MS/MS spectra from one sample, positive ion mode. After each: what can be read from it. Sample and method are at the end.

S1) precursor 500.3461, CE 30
69.0338 / 2
69.0702 / 3
72.0810 / 28 = C4H10N+
75.0556 / 4
81.0701 / 4
85.0286 / 2
86.0966 / 100 = C5H12N+
91.0389 / 2
95.0855 / 3
118.0866 / 8 = C5H12NO2+
143.1183 / 67 = C7H15N2O+
171.1132 / 40 = C8H15N2O2+
185.1654 / 82 = C10H21N2O+
213.1604 / 59 = C11H21N2O2+
231.1709 / 8 = C11H23N2O3+
252.1728 / 3
253.2291 / 2
270.1820 / 73 = C13H24N3O3+
288.1924 / 10 = C13H26N3O4+
338.2796 / 4
355.2713 / 49 = C18H35N4O3+
383.2664 / 31 = C19H35N4O4+
387.2624 / 3
397.2441 / 4
464.2848 / 4
482.3340 / 3
500.3445 / 12 = C24H46N5O6+ precursor
-> C24H46N5O6+; most likely C24H45N5O6 as [M+H]+. No structure assigned. Class: Polypeptides. (p = 1.00). Observed at 362 s.

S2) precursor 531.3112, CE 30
59.0606 / 3
126.0221 / 22 = C2H8NO3S+
157.1018 / 3
177.0550 / 3
199.1482 / 4
208.0641 / 4 = C7H14NO4S+
209.1322 / 3
211.1495 / 2
225.1657 / 3
227.1431 / 20 = C16H19O+
235.1490 / 8
253.1597 / 11 = C18H21O+
267.1745 / 3
304.1884 / 8
307.2407 / 3
317.2266 / 28
335.2381 / 100
343.7443 / 2
352.1596 / 4
353.2484 / 27
371.2587 / 4 = C24H35O3+
378.1747 / 5
460.2521 / 56 = C26H38NO4S+ loss of H9NO3
478.1905 / 4
478.2632 / 77 = C26H40NO5S+ loss of 2 H2O + NH3
496.2747 / 94 = C26H42NO6S+ loss of H2O + NH3
514.2830 / 18
-> C26H47N2O7S+; most likely C26H43NO7S as [M+NH4]+. No structure assigned. (p = 0.97). Observed at 362 s.
Chance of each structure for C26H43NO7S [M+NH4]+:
7-oxo-taurodeoxycholate, CC(CCC(=O)NCCS(=O)(=O)O)C1CCC2C3C(=O)CC4CC(O)CCC4(C)C3CC(O)C12C: 44%
none of these: 56%

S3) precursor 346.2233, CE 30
60.0811 / 12 = C3H10N+
72.0810 / 1
81.0700 / 2 = C6H9+
85.0286 / 47 = C4H5O2+
86.0965 / 19 = C5H12N+
87.1000 / 8
121.1013 / 5 = C9H13+
131.1039 / 1
139.1122 / 15 = C9H15O+
144.1024 / 1
197.1410 / 7
199.1806 / 3
200.1840 / 3
201.1873 / 2
203.1286 / 35 = C10H19O4+
215.1675 / 1
228.0668 / 1
229.1825 / 2
241.1428 / 11
269.1389 / 2 = C14H21O5+ loss of C3H11NO
287.1494 / 12 = C14H23O6+ loss of C3H9N
304.1757 / 2 = C14H26NO6+ loss of C3H6
346.2231 / 100 = C17H32NO6+ precursor
-> Lipid: CAR 10:1;O2 (C17H31NO6, [M+H]+). The places of the oxygens and of any double bond are not determined. Observed at 363 s.

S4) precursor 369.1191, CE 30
145.0289 / 20 = C9H5O2+
177.0552 / 100 = C10H9O3+
-> Ion formula C17H21O9+; adduct and structure open. (p = 1.00). Observed at 363 s.
Chance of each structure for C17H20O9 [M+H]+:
Methyl chlorogenate, COC(=O)C1(O)CC(O)C(O)C(OC(=O)C=Cc2ccc(O)c(O)c2)C1: 11%
3-O-Feruloylquinic acid, COc1cc(C=CC(=O)OC2CC(O)(C(=O)O)CC(O)C2O)ccc1O: 11%
none of these: 78%

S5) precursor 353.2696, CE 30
67.0545 / 29 = C5H7+
69.0702 / 6 = C5H9+
79.0544 / 8 = C6H7+
81.0701 / 42 = C6H9+
83.0860 / 5 = C6H11+
91.0547 / 4 = C7H7+
93.0702 / 17 = C7H9+
95.0858 / 38 = C7H11+
97.1017 / 4
105.0701 / 6 = C8H9+
107.0858 / 17 = C8H11+
109.1015 / 31 = C8H13+
119.0858 / 7 = C9H11+
121.1015 / 20 = C9H13+
123.1171 / 20 = C9H15+
131.0862 / 10 = C10H11+
133.1015 / 8 = C10H13+
135.1171 / 23 = C10H15+
137.1328 / 9 = C10H17+
145.1019 / 11 = C11H13+
147.1172 / 10 = C11H15+
149.1329 / 19 = C11H17+
159.1171 / 13 = C12H15+
161.1329 / 9 = C12H17+
163.1485 / 12 = C12H19+
173.1331 / 14 = C13H17+
175.1493 / 4
177.1630 / 5
187.1485 / 8 = C14H19+
201.1647 / 4
233.2265 / 6 = C17H29+
243.2117 / 24 = C18H27+
261.2221 / 100 = C18H29O+ loss of C3H8O3
279.2332 / 8 = C18H31O2+ loss of C3H6O2
335.2593 / 13 = C21H35O3+ loss of H2O
353.2697 / 31 = C21H37O4+ precursor
-> Ion formula C21H37O4+; adduct and structure open. Class: Fatty Acyls. (p = 1.00). Observed at 363 s.

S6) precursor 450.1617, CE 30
76.0394 / 5
151.0397 / 5 = C8H7O3+
158.0812 / 3
165.0550 / 20 = C9H9O3+
169.0500 / 3
183.0658 / 13 = C9H11O4+
193.0500 / 13 = C10H9O4+
201.1651 / 3
207.0663 / 6 = C11H11O4+
211.0613 / 5 = C10H11O5+
215.1805 / 3
225.0766 / 21 = C11H13O5+
235.0610 / 17 = C12H11O5+
243.0871 / 11 = C11H15O6+
253.0714 / 33 = C12H13O6+
271.0820 / 100 = C12H15O7+
321.2585 / 6
339.2698 / 10
404.2914 / 5
414.3015 / 33
-> C18H28NO12+; most likely C18H24O12 as [M+NH4]+. No structure assigned. (p = 0.95). Observed at 364 s.

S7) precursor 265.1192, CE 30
59.0608 / 3
83.0606 / 4 = C4H7N2+
84.0446 / 14 = C4H6NO+
91.0545 / 12 = C7H7+ benzyl/tropylium
101.0712 / 4 = C4H9N2O+
129.0662 / 13 = C5H9N2O2+
130.0502 / 100 = C5H8NO3+ (*C(CCC(N)=O)C(=O)O)
136.0761 / 15 = C8H10NO+ (*NC(=O)Cc1ccccc1)
147.0768 / 13 = C5H11N2O3+ (*NC(CCC(N)=O)C(=O)O)
206.1407 / 3
207.1248 / 3
247.1088 / 2 = C13H15N2O3+ loss of H2O
248.0923 / 3 = C13H14NO4+ loss of NH3
265.1193 / 5 = C13H17N2O4+ precursor
-> [M+H]+, C13H16N2O4, NC(=O)CCC(NC(=O)Cc1ccccc1)C(=O)O, Phenylacetylglutamine [level 2] Stereochemistry is not determined. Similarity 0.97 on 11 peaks. Observed at 364 s.

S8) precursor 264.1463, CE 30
66.0334 / 1 = C4H4N+
66.0378 / 1
160.0624 / 1 = C7H6N5+
186.0776 / 2 = C9H8N5+ loss of C3H10O2
202.1092 / 1 = C10H12N5+ loss of C2H6O2
204.0883 / 3 = C9H10N5O+ loss of C3H8O
220.1194 / 1 = C10H14N5O+ loss of C2H4O
228.1251 / 8 = C12H14N5+ loss of 2 H2O
246.1357 / 8 = C12H16N5O+ loss of H2O
264.1465 / 100 = C12H18N5O2+ precursor
-> Best formula C12H17N5O2 as [M+H]+; not identified further. Observed at 365 s.

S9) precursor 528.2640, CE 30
76.0395 / 4
81.0701 / 5 = C6H9+
93.0703 / 4
95.0855 / 4 = C7H11+
105.0698 / 3
107.0856 / 6 = C8H11+
109.1015 / 4
119.0855 / 3
121.1013 / 5 = C9H13+
135.1167 / 3
145.1014 / 8 = C11H13+
147.1173 / 8 = C11H15+
149.1331 / 4 = C11H17+
159.1176 / 4 = C12H15+
161.1331 / 5 = C12H17+
175.1486 / 3
199.1490 / 5 = C15H19+
201.1645 / 8 = C15H21+
209.1329 / 3
213.1643 / 6 = C16H21+
215.1801 / 13 = C16H23+
225.1643 / 3
227.1430 / 4 = C16H19O+
227.1809 / 3
241.1957 / 3
245.1546 / 5 = C16H21O2+
255.1748 / 4
259.1699 / 3
302.1516 / 4
309.2584 / 67 = C23H33+
319.2433 / 9 = C24H31+
337.2533 / 27 = C24H33O+
355.2641 / 61 = C24H35O2+
412.2768 / 9
430.2958 / 100 = C26H40NO4+ loss of H2O4S
510.2892 / 6
-> C26H42NO8S+; most likely C26H41NO8S as [M+H]+. No structure assigned. (p = 0.97). Observed at 365 s.
Chance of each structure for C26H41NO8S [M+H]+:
CC(CCC(=O)NCC(=O)O)C1CCC2C3CCC4CC(OS(=O)(=O)O)CCC4(C)C3CC(=O)C12C (in silico): 22%
none of these: 78%

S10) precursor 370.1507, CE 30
147.0444 / 100 = C9H7O2+
177.0550 / 4
178.0585 / 5
208.0974 / 56 = C11H14NO3+
-> Ion formula C17H24NO8+; adduct and structure open. (p = 0.97). Observed at 365 s.

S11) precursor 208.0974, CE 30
147.0444 / 100 = C9H7O2+ loss of C2H7NO
165.0789 / 3
208.0973 / 24 = C11H14NO3+ precursor
-> Ion formula C11H14NO3+; adduct and structure open. (p = 0.99). Observed at 366 s.

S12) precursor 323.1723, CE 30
59.0608 / 100 = C2H7N2+
-> Ion formula C15H23N4O4+; adduct and structure open. This ion alone may not settle the call. (p = 0.94). Observed at 366 s.

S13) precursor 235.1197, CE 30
70.0653 / 6 = C4H8N+
82.0529 / 1
110.0716 / 13 = C5H8N3+
138.0666 / 1 = C6H8N3O+ loss of C5H7NO
162.1029 / 3 = C9H12N3+ loss of C2H3NO2
166.0618 / 3 = C7H8N3O2+ loss of C4H7N
207.1248 / 4 = C10H15N4O+ loss of CO
217.1118 / 1
235.1197 / 100 = C11H15N4O2+ precursor
-> Putatively Cyclo(his-pro) (C11H14N4O2, [M+H]+): O=C1NC(Cc2cnc[nH]2)C(=O)N2CCCC12 No standard was run, so an isomer is possible. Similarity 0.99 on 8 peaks. Observed at 367 s.

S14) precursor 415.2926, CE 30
69.0702 / 2
70.0653 / 5 = C4H8N+
76.0394 / 2
86.0966 / 100 = C5H12N+
119.0859 / 6 = C9H11+
143.1184 / 22 = C7H15N2O+
171.1133 / 14 = C8H15N2O2+
177.0554 / 3
178.0585 / 3
239.1758 / 4
245.1867 / 26 = C12H25N2O3+
284.1979 / 11 = C14H26N3O3+
302.1503 / 5
340.2733 / 2
397.3066 / 2
-> C20H39N4O5+; most likely C20H38N4O5 as [M+H]+. No structure assigned. (p = 0.98). Observed at 367 s.

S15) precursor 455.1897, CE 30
112.0508 / 100 = C4H6N3O+
228.0985 / 7 = C9H14N3O4+
-> Ion formula C18H27N6O8+; adduct and structure open. (p = 0.97). Observed at 368 s.
Chance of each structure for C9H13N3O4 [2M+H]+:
Deoxycytidine, N=c1ccn(C2CC(O)C(CO)O2)c(O)n1: 30%
CC1OC(n2ccc(N)nc2=O)C(O)C1O: 3%
none of these: 67%

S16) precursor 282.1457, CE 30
166.0859 / 2
180.1022 / 7 = C10H14NO2+
195.1127 / 2
199.1080 / 4 = C9H15N2O3+ loss of C4H5NO
207.1136 / 4 = C11H15N2O2+ loss of C2H5NO2
208.0975 / 6 = C11H14NO3+ loss of C2H6N2O
209.1284 / 2
211.1088 / 4 = C10H15N2O3+ loss of C3H5NO
223.1088 / 3 = C11H15N2O3+ loss of C2H5NO
237.1241 / 8 = C12H17N2O3+ loss of CH3NO
265.1192 / 74 = C13H17N2O4+ loss of NH3
282.1457 / 100 = C13H20N3O4+ precursor
-> Ion formula C13H20N3O4+; adduct and structure open. (p = 0.99). Observed at 368 s.

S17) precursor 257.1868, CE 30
98.0967 / 100 = C6H12N+
257.1867 / 60 = C13H25N2O3+ precursor
-> Ion formula C13H25N2O3+; adduct and structure open. (p = 0.91). Observed at 369 s.

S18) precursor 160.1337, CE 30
58.0655 / 4 = C3H8N+
59.0495 / 1 = C3H7O+
59.0733 / 3
60.0811 / 14 = C3H10N+
95.0495 / 1
142.9965 / 1
160.1337 / 100 = C8H18NO2+ precursor
-> Ion formula C8H18NO2+; adduct and structure open. (p = 1.00). Observed at 370 s.

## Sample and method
Organism or sample type: Homo sapiens
Acquired on: Thermo Q Exactive Plus Orbitrap
Time: time point 11
Method: HILIC, positive mode
Material: jejunum lumen supernatant
Sample: factor: Time point 11
Study: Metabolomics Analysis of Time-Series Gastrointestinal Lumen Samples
